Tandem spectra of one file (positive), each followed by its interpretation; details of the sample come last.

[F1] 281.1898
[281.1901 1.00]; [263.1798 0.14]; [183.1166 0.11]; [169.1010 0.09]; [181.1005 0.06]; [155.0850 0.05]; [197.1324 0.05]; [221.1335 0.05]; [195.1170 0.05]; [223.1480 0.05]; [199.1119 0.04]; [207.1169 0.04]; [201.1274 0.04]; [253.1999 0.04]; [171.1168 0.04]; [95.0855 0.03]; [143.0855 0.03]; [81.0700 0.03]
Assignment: The ion is C20H25O+. RT 576 s. Collision energy 32.
Annotated peaks: 81.0700: C6H9+; 95.0855: C7H11+; 143.0855: C11H11+; 155.0850: C12H11+; 169.1010: C13H13+; 171.1168: C13H15+; 181.1005: C14H13+; 183.1166: C14H15+; 195.1170: C15H15+; 197.1324: C15H17+; 199.1119: C14H15O+; 201.1274: C14H17O+; 207.1169: C16H15+; 221.1335: C17H17+; 223.1480: C17H19+; 263.1798: C20H23+; 281.1901: C20H25O+ (precursor)

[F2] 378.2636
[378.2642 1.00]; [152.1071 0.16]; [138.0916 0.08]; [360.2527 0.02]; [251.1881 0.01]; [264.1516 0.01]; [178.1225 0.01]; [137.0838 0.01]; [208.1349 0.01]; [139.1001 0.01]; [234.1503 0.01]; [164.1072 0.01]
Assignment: The ion is C22H36NO4+. RT 576 s. Collision energy 32.
Annotated peaks: 138.0916: C8H12NO+; 152.1071: C9H14NO+; 178.1225: C11H16NO+; 360.2527: C22H34NO3+; 378.2642: C22H36NO4+ (precursor)

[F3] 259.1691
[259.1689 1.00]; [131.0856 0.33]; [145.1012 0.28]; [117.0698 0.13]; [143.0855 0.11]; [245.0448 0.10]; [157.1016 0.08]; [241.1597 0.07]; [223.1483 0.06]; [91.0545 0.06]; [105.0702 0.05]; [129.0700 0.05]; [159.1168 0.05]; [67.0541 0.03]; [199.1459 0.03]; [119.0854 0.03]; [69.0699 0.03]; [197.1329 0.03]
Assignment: The ion is C17H23O2+. RT 576 s. Collision energy 32.
Annotated peaks: 67.0541: C5H7+; 69.0699: C5H9+; 91.0545: C7H7+; 105.0702: C8H9+; 117.0698: C9H9+; 119.0854: C9H11+; 129.0700: C10H9+; 131.0856: C10H11+; 143.0855: C11H11+; 145.1012: C11H13+; 157.1016: C12H13+; 159.1168: C12H15+; 197.1329: C15H17+; 223.1483: C17H19+; 241.1597: C17H21O+; 259.1689: C17H23O2+ (precursor)

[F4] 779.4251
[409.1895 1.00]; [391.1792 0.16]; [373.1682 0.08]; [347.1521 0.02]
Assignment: No annotation. RT 576 s. Collision energy 32.

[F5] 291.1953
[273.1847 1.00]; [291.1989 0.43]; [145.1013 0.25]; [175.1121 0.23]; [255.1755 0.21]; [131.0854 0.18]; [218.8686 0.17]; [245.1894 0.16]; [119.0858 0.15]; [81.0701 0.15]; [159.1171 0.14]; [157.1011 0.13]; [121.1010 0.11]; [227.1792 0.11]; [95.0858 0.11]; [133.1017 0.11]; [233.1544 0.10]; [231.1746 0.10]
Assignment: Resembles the [M+H]+ spectrum of parthenolide (C=C1C(=O)OC2C1CCC(C)=CCCC1(C)OC21, m/z 249.1485); the precursor differs by +C3H6. 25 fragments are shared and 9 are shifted. So [M+H]+ of C18H26O3. The link is tentative. RT 577 s. Collision energy 32.
Annotated peaks: 81.0701: C6H9+; 95.0858: C7H11+; 119.0858: C9H11+; 121.1010: C9H13+; 131.0854: C10H11+; 133.1017: C10H13+; 145.1013: C11H13+; 157.1011: C12H13+; 159.1171: C12H15+; 175.1121: C12H15O+; 227.1792: C17H23+; 231.1746: C16H23O+; 233.1544: C15H21O2+; 245.1894: C17H25O+; 255.1755: C18H23O+; 273.1847: C18H25O2+; 291.1989: C18H27O3+ (precursor)

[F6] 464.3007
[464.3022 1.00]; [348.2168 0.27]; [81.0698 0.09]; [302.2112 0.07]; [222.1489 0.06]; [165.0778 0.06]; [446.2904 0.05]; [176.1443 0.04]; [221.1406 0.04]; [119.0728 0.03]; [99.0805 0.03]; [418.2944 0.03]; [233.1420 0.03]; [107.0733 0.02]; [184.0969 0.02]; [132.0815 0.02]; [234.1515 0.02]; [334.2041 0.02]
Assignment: The ion is C26H42NO6+. RT 577 s. Collision energy 32.
Annotated peaks: 81.0698: C6H9+; 99.0805: C6H11O+; 119.0728: C8H9N+•; 132.0815: C9H10N+; 165.0778: C9H11NO2+•; 176.1443: C12H18N+; 184.0969: C9H14NO3+; 222.1489: C13H20NO2+; 302.2112: C19H28NO2+; 348.2168: C20H30NO4+; 418.2944: C25H40NO4+; 446.2904: C26H40NO5+; 464.3022: C26H42NO6+ (precursor)

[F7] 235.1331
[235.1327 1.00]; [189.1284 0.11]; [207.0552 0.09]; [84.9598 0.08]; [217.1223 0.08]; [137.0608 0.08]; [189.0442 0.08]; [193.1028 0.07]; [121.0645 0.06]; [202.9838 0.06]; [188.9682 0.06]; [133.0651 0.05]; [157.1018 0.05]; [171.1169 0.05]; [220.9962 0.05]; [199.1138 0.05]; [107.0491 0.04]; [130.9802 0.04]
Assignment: The ion is C14H19O3+. RT 578 s. Collision energy 32.
Annotated peaks: 107.0491: C7H7O+; 121.0645: C8H9O+; 133.0651: C9H9O+; 137.0608: C8H9O2+; 157.1018: C12H13+; 171.1169: C13H15+; 189.1284: C13H17O+; 217.1223: C14H17O2+; 235.1327: C14H19O3+ (precursor)

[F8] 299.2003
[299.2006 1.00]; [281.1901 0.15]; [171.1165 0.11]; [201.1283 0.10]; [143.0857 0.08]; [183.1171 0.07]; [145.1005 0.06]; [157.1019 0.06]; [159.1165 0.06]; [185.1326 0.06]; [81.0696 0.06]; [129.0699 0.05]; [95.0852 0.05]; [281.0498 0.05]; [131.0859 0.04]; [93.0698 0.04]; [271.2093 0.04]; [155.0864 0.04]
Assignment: The ion is C20H27O2+. RT 578 s. Collision energy 32.
Annotated peaks: 81.0696: C6H9+; 93.0698: C7H9+; 95.0852: C7H11+; 129.0699: C10H9+; 131.0859: C10H11+; 143.0857: C11H11+; 145.1005: C11H13+; 155.0864: C12H11+; 157.1019: C12H13+; 159.1165: C12H15+; 171.1165: C13H15+; 183.1171: C14H15+; 185.1326: C14H17+; 201.1283: C14H17O+; 281.1901: C20H25O+; 299.2006: C20H27O2+ (precursor)
Possible structures for C20H30O4 [M+H-2H2O]+ (probability): Prostaglandin J2, CCCCCC(O)C=CC1C(=O)C=CC1CC=CCCCC(=O)O, p=12%; something else, p=88%

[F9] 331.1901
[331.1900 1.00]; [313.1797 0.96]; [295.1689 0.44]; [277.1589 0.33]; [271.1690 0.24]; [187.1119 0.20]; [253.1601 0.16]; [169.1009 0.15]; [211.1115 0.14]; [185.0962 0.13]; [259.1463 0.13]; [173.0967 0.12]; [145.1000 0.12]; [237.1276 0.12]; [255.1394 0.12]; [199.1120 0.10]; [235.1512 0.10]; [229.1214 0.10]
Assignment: The ion is C20H27O4+. RT 579 s. Collision energy 32.
Annotated peaks: 169.1009: C13H13+; 173.0967: C12H13O+; 185.0962: C13H13O+; 187.1119: C13H15O+; 199.1120: C14H15O+; 211.1115: C15H15O+; 237.1276: C17H17O+; 271.1690: C18H23O2+; 277.1589: C20H21O+; 295.1689: C20H23O2+; 313.1797: C20H25O3+; 331.1900: C20H27O4+ (precursor)

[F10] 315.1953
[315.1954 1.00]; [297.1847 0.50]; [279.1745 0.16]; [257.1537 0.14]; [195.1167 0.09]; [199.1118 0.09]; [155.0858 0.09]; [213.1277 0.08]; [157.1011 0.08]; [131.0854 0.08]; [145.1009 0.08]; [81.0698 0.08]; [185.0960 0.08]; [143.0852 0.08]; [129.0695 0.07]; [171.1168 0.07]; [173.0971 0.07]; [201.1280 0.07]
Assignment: The ion is C20H27O3+. RT 580 s. Collision energy 32.
Annotated peaks: 81.0698: C6H9+; 129.0695: C10H9+; 131.0854: C10H11+; 143.0852: C11H11+; 145.1009: C11H13+; 155.0858: C12H11+; 157.1011: C12H13+; 171.1168: C13H15+; 173.0971: C12H13O+; 185.0960: C13H13O+; 195.1167: C15H15+; 199.1118: C14H15O+; 201.1280: C14H17O+; 213.1277: C15H17O+; 257.1537: C17H21O2+; 279.1745: C20H23O+; 297.1847: C20H25O2+; 315.1954: C20H27O3+ (precursor)

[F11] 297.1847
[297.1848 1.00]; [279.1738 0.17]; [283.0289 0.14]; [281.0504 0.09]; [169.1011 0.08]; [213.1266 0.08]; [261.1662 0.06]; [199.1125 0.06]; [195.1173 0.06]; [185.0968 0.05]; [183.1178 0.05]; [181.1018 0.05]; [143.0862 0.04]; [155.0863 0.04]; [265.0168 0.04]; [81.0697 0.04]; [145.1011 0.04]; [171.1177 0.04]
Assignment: The ion is C20H25O2+. RT 580 s. Collision energy 32.
Annotated peaks: 81.0697: C6H9+; 143.0862: C11H11+; 145.1011: C11H13+; 155.0863: C12H11+; 169.1011: C13H13+; 171.1177: C13H15+; 181.1018: C14H13+; 183.1178: C14H15+; 185.0968: C13H13O+; 195.1173: C15H15+; 199.1125: C14H15O+; 213.1266: C15H17O+; 279.1738: C20H23O+; 297.1848: C20H25O2+ (precursor)

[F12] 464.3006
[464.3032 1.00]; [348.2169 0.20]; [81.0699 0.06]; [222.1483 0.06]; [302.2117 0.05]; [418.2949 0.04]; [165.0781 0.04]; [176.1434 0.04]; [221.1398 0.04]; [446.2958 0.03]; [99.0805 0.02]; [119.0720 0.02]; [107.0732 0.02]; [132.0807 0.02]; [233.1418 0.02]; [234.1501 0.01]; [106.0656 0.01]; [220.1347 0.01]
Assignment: The ion is C26H42NO6+. RT 581 s. Collision energy 32.
Annotated peaks: 81.0699: C6H9+; 99.0805: C6H11O+; 106.0656: C7H8N+; 132.0807: C9H10N+; 165.0781: C9H11NO2+•; 176.1434: C12H18N+; 222.1483: C13H20NO2+; 302.2117: C19H28NO2+; 348.2169: C20H30NO4+; 418.2949: C25H40NO4+; 464.3032: C26H42NO6+ (precursor)

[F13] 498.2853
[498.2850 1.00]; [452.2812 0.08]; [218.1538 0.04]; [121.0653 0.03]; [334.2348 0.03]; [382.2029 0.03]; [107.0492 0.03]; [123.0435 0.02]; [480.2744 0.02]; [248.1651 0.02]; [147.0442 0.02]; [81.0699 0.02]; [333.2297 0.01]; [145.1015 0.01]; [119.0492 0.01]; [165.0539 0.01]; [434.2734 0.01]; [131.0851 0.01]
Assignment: The ion is C29H40NO6+. RT 582 s. Collision energy 32.
Annotated peaks: 81.0699: C6H9+; 107.0492: C7H7O+; 119.0492: C8H7O+; 121.0653: C8H9O+; 123.0435: C7H7O2+; 131.0851: C10H11+; 145.1015: C11H13+; 147.0442: C9H7O2+; 165.0539: C9H9O3+; 218.1538: C14H20NO+; 248.1651: C15H22NO2+; 333.2297: C20H31NO3+•; 382.2029: C23H28NO4+; 452.2812: C28H38NO4+; 480.2744: C29H38NO5+; 498.2850: C29H40NO6+ (precursor)

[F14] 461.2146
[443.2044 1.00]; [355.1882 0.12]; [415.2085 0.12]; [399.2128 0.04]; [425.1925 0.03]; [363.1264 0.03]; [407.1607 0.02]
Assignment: Likely formula C23H34O8 ([M+Na]+, ion C23H34NaO8+). RT 582 s. Collision energy 32.
Annotated peaks: 355.1882: C20H28NaO4+; 415.2085: C22H32NaO6+; 443.2044: C23H32NaO7+

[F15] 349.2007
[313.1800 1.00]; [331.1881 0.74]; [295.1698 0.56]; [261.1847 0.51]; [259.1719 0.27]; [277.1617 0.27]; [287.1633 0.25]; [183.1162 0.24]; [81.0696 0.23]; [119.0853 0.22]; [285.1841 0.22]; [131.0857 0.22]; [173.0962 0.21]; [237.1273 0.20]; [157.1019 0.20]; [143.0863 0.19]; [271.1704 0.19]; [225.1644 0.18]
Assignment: The ion is C20H29O5+. RT 583 s. Collision energy 32.
Annotated peaks: 81.0696: C6H9+; 119.0853: C9H11+; 131.0857: C10H11+; 143.0863: C11H11+; 157.1019: C12H13+; 173.0962: C12H13O+; 183.1162: C14H15+; 225.1644: C17H21+; 237.1273: C17H17O+; 261.1847: C17H25O2+; 271.1704: C18H23O2+; 285.1841: C19H25O2+; 287.1633: C18H23O3+; 295.1698: C20H23O2+; 313.1800: C20H25O3+

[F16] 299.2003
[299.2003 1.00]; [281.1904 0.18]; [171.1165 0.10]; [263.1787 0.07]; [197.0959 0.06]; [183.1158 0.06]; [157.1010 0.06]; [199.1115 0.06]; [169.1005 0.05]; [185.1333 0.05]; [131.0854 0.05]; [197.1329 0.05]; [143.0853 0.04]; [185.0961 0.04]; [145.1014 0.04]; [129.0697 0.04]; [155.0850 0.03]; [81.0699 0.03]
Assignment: The ion is C20H27O2+. RT 583 s. Collision energy 32.
Annotated peaks: 81.0699: C6H9+; 129.0697: C10H9+; 131.0854: C10H11+; 143.0853: C11H11+; 145.1014: C11H13+; 155.0850: C12H11+; 157.1010: C12H13+; 169.1005: C13H13+; 171.1165: C13H15+; 185.0961: C13H13O+; 185.1333: C14H17+; 197.0959: C14H13O+; 197.1329: C15H17+; 199.1115: C14H15O+; 263.1787: C20H23+; 281.1904: C20H25O+; 299.2003: C20H27O2+ (precursor)

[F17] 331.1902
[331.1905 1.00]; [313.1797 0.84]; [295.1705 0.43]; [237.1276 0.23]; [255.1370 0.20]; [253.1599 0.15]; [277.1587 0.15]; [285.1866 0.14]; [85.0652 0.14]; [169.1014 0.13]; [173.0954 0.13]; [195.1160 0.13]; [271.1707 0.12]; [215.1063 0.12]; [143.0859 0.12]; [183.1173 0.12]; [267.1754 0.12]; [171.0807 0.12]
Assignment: The ion is C20H27O4+. RT 583 s. Collision energy 32.
Annotated peaks: 85.0652: C5H9O+; 143.0859: C11H11+; 169.1014: C13H13+; 171.0807: C12H11O+; 173.0954: C12H13O+; 183.1173: C14H15+; 215.1063: C14H15O2+; 237.1276: C17H17O+; 267.1754: C19H23O+; 277.1587: C20H21O+; 295.1705: C20H23O2+; 313.1797: C20H25O3+; 331.1905: C20H27O4+ (precursor)

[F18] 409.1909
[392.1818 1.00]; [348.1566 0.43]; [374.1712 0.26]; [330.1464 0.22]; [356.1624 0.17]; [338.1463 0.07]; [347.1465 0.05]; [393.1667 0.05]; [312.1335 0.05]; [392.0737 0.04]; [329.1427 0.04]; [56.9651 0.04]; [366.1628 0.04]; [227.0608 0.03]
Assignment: Unassigned. RT 584 s. Collision energy 32.

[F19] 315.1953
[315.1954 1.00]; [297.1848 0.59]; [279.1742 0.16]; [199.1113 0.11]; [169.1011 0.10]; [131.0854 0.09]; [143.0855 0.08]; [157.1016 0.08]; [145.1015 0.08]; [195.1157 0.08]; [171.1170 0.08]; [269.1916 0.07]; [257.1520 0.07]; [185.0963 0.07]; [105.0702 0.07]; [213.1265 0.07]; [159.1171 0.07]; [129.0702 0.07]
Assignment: The ion is C20H27O3+. RT 584 s. Collision energy 32.
Annotated peaks: 105.0702: C8H9+; 129.0702: C10H9+; 131.0854: C10H11+; 143.0855: C11H11+; 145.1015: C11H13+; 157.1016: C12H13+; 159.1171: C12H15+; 169.1011: C13H13+; 171.1170: C13H15+; 185.0963: C13H13O+; 199.1113: C14H15O+; 279.1742: C20H23O+; 297.1848: C20H25O2+; 315.1954: C20H27O3+ (precursor)

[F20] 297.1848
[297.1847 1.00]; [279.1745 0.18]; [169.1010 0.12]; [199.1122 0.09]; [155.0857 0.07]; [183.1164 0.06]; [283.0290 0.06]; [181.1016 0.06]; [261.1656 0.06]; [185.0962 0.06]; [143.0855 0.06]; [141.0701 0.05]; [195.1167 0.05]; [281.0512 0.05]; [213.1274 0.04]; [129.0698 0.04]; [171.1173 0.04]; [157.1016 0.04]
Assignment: The ion is C20H25O2+. RT 585 s. Collision energy 32.
Annotated peaks: 129.0698: C10H9+; 141.0701: C11H9+; 143.0855: C11H11+; 155.0857: C12H11+; 157.1016: C12H13+; 169.1010: C13H13+; 171.1173: C13H15+; 181.1016: C14H13+; 183.1164: C14H15+; 185.0962: C13H13O+; 195.1167: C15H15+; 199.1122: C14H15O+; 213.1274: C15H17O+; 279.1745: C20H23O+; 297.1847: C20H25O2+ (precursor)

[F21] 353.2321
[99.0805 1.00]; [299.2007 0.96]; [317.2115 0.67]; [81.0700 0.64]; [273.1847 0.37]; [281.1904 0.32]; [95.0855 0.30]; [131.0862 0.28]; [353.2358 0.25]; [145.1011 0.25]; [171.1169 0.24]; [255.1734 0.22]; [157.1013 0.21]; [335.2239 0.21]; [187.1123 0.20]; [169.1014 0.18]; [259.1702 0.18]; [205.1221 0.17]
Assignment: The ion is C20H33O5+. RT 585 s. Collision energy 32.
Annotated peaks: 81.0700: C6H9+; 95.0855: C7H11+; 99.0805: C6H11O+; 131.0862: C10H11+; 145.1011: C11H13+; 157.1013: C12H13+; 169.1014: C13H13+; 171.1169: C13H15+; 187.1123: C13H15O+; 205.1221: C13H17O2+; 259.1702: C17H23O2+; 273.1847: C18H25O2+; 281.1904: C20H25O+; 299.2007: C20H27O2+; 317.2115: C20H29O3+; 353.2358: C20H33O5+ (precursor)

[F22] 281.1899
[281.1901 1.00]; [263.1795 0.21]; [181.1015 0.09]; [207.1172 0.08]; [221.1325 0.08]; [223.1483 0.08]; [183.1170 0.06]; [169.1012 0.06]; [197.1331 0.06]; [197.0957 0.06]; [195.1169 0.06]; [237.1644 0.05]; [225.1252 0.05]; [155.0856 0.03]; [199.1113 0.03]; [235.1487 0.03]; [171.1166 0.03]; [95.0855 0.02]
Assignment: The ion is C20H25O+. RT 585 s. Collision energy 32.
Annotated peaks: 95.0855: C7H11+; 155.0856: C12H11+; 169.1012: C13H13+; 171.1166: C13H15+; 181.1015: C14H13+; 183.1170: C14H15+; 195.1169: C15H15+; 197.0957: C14H13O+; 197.1331: C15H17+; 199.1113: C14H15O+; 207.1172: C16H15+; 221.1325: C17H17+; 223.1483: C17H19+; 235.1487: C18H19+; 237.1644: C18H21+; 263.1795: C20H23+; 281.1901: C20H25O+ (precursor)

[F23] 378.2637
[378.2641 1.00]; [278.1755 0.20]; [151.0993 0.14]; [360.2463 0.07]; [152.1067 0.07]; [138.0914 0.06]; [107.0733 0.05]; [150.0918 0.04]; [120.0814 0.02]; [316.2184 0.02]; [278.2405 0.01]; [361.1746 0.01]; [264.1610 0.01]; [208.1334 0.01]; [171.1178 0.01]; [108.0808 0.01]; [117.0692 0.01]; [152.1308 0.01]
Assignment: The ion is C22H36NO4+. RT 585 s. Collision energy 32.
Annotated peaks: 107.0733: C7H9N+•; 108.0808: C7H10N+; 117.0692: C9H9+; 120.0814: C8H10N+; 138.0914: C8H12NO+; 150.0918: C9H12NO+; 151.0993: C9H13NO+•; 152.1067: C9H14NO+; 171.1178: C13H15+; 208.1334: C12H18NO2+; 278.1755: C16H24NO3+; 378.2641: C22H36NO4+ (precursor)

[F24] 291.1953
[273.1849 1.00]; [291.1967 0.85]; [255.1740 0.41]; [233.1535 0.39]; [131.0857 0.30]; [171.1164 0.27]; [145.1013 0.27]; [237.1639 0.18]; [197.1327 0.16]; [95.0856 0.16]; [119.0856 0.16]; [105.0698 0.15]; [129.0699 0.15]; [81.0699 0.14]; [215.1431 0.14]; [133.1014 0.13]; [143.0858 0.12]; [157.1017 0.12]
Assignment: The ion is C18H27O3+. RT 585 s. Collision energy 32.
Annotated peaks: 81.0699: C6H9+; 95.0856: C7H11+; 105.0698: C8H9+; 119.0856: C9H11+; 129.0699: C10H9+; 131.0857: C10H11+; 133.1014: C10H13+; 143.0858: C11H11+; 145.1013: C11H13+; 157.1017: C12H13+; 171.1164: C13H15+; 197.1327: C15H17+; 215.1431: C15H19O+; 233.1535: C15H21O2+; 237.1639: C18H21+; 255.1740: C18H23O+; 273.1849: C18H25O2+; 291.1967: C18H27O3+ (precursor)
Possible structures for C18H26O3 [M+H]+ (probability): Ecklonialactone A, CCC1OC(=O)CCCCC=CCC=CC2C1CC1OC12, p=27%; something else, p=73%

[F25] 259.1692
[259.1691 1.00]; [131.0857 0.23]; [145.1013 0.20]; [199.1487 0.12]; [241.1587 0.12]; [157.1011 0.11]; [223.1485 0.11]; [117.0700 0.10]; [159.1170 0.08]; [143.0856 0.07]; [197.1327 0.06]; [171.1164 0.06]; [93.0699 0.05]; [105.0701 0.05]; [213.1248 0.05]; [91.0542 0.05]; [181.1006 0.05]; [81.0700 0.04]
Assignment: The ion is C17H23O2+. RT 585 s. Collision energy 32.
Annotated peaks: 81.0700: C6H9+; 91.0542: C7H7+; 93.0699: C7H9+; 105.0701: C8H9+; 117.0700: C9H9+; 131.0857: C10H11+; 143.0856: C11H11+; 145.1013: C11H13+; 157.1011: C12H13+; 159.1170: C12H15+; 171.1164: C13H15+; 181.1006: C14H13+; 197.1327: C15H17+; 199.1487: C15H19+; 223.1485: C17H19+; 241.1587: C17H21O+; 259.1691: C17H23O2+ (precursor)

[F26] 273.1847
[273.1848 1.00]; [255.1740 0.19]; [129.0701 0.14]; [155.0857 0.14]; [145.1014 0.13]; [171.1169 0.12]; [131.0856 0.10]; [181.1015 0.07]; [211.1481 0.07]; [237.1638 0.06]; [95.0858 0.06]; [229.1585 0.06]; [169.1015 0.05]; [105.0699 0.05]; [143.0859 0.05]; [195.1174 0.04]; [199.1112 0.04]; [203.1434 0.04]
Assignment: The ion is C18H25O2+. RT 586 s. Collision energy 32.
Annotated peaks: 95.0858: C7H11+; 105.0699: C8H9+; 129.0701: C10H9+; 131.0856: C10H11+; 143.0859: C11H11+; 145.1014: C11H13+; 155.0857: C12H11+; 169.1015: C13H13+; 171.1169: C13H15+; 195.1174: C15H15+; 199.1112: C14H15O+; 203.1434: C14H19O+; 211.1481: C16H19+; 229.1585: C16H21O+; 237.1638: C18H21+; 255.1740: C18H23O+; 273.1848: C18H25O2+ (precursor)

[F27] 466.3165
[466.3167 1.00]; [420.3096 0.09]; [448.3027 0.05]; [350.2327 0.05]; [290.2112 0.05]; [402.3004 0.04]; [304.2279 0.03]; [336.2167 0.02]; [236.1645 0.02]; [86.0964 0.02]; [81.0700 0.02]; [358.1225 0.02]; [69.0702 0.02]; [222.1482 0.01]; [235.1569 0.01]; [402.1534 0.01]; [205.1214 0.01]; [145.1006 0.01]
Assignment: The ion is C26H44NO6+. RT 586 s. Collision energy 32.
Annotated peaks: 69.0702: C5H9+; 81.0700: C6H9+; 86.0964: C5H12N+; 145.1006: C11H13+; 222.1482: C13H20NO2+; 235.1569: C14H21NO2+•; 236.1645: C14H22NO2+; 290.2112: C18H28NO2+; 304.2279: C19H30NO2+; 336.2167: C19H30NO4+; 350.2327: C20H32NO4+; 402.3004: C25H40NO3+; 420.3096: C25H42NO4+; 466.3167: C26H44NO6+ (precursor)

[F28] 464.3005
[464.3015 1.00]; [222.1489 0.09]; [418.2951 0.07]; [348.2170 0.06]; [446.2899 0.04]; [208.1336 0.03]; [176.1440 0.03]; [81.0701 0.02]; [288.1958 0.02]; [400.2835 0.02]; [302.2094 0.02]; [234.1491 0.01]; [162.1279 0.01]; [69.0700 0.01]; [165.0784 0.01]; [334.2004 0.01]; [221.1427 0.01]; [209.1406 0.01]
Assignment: The ion is C26H42NO6+. RT 586 s. Collision energy 32.
Annotated peaks: 69.0700: C5H9+; 81.0701: C6H9+; 162.1279: C11H16N+; 165.0784: C9H11NO2+•; 176.1440: C12H18N+; 208.1336: C12H18NO2+; 209.1406: C12H19NO2+•; 222.1489: C13H20NO2+; 234.1491: C14H20NO2+; 288.1958: C18H26NO2+; 334.2004: C19H28NO4+; 348.2170: C20H30NO4+; 400.2835: C25H38NO3+; 418.2951: C25H40NO4+; 446.2899: C26H40NO5+; 464.3015: C26H42NO6+ (precursor)

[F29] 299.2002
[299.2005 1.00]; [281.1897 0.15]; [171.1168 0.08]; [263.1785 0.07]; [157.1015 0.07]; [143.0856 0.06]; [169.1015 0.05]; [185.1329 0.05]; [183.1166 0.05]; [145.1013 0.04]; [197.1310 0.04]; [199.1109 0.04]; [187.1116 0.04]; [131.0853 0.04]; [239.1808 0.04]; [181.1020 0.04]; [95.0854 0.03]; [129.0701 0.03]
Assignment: The ion is C20H27O2+. RT 587 s. Collision energy 32.
Annotated peaks: 95.0854: C7H11+; 129.0701: C10H9+; 131.0853: C10H11+; 143.0856: C11H11+; 145.1013: C11H13+; 157.1015: C12H13+; 169.1015: C13H13+; 171.1168: C13H15+; 181.1020: C14H13+; 183.1166: C14H15+; 185.1329: C14H17+; 187.1116: C13H15O+; 199.1109: C14H15O+; 281.1897: C20H25O+; 299.2005: C20H27O2+ (precursor)

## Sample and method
Acquired on: Thermo Q Exactive HF-X Orbitrap
Run type: pooled QC
Run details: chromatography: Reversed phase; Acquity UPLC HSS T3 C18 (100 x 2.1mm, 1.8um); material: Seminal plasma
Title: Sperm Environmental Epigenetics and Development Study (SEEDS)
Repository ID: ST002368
